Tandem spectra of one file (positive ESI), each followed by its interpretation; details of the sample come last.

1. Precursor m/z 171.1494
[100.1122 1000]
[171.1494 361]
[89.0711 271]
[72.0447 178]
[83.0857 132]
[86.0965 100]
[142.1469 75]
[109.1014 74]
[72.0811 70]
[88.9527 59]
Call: Likely formula C9H18N2O ([M+H]+, ion C9H19N2O+). Confidence 0.92. RT = 5.9 min.
Peak assignments: 72.0447: C3H6NO+ loss of C6H13N; 72.0811: C4H10N+ loss of C5H9NO; 83.0857: C6H11+ loss of C3H8N2O; 86.0965: C5H12N+ loss of C4H7NO; 89.0711: C3H9N2O+ loss of C6H10; 100.1122: C6H14N+ loss of C3H5NO; 109.1014: C8H13+ loss of CH6N2O; 171.1494: precursor
Chance of each structure for C9H18N2O [M+H]+: 3-amino-N-cyclohexylpropanamide, NCCC(=O)NC1CCCCC1 (0.04); 1-Cyclohexyl-3-ethylurea, CCNC(=O)NC1CCCCC1 (0.04); 2-amino-N-cyclohexylpropanamide, CC(N)C(=O)NC1CCCCC1 (0.03); none of these (0.89)

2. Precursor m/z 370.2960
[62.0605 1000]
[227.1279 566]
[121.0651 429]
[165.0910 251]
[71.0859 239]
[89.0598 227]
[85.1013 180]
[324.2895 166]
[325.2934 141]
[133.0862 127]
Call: Ion formula C21H40NO4+; adduct and structure open. Confidence 0.99. RT = 5.9 min.
Peak assignments: 62.0605: C2H8NO+; 71.0859: C5H11+; 85.1013: C6H13+; 121.0651: C8H9O+; 165.0910: C10H13O2+; 227.1279: C12H19O4+ loss of C9H21N; 324.2895: C20H38NO2+ loss of CH2O2

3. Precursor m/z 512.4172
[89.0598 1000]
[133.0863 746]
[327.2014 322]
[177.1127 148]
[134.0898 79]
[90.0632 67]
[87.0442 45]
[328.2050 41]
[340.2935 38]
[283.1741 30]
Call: Likely formula C26H54O8 ([M+NH4]+, ion C26H58NO8+). Class: Organooxygen compounds. Confidence 0.94. RT = 5.9 min.
Peak assignments: 87.0442: C4H7O2+; 89.0598: C4H9O2+; 133.0863: C6H13O3+; 177.1127: C8H17O4+; 327.2014: C14H31O8+ loss of C12H27N
Chance of each structure for C26H54O8 [M+NH4]+: Dodecylheptaglycol, CCCCCCCCCCCCOCCOCCOCCOCCOCCOCCOCCO (0.30); CCCCCCCCCCC(C)OCCOCCOCCOCCOCCOCCOCCO (in silico) (0.05); none of these (0.65)

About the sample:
Organism: Homo sapiens
Instrument: Q Exactive
Preparation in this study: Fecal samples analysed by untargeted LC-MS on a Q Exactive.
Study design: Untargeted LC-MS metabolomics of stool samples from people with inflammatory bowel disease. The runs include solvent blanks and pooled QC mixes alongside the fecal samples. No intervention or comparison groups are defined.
Material: feces
Clinical group: inflammatory bowel disease
Study: IBD Stool Samples Metabolomics
Keywords: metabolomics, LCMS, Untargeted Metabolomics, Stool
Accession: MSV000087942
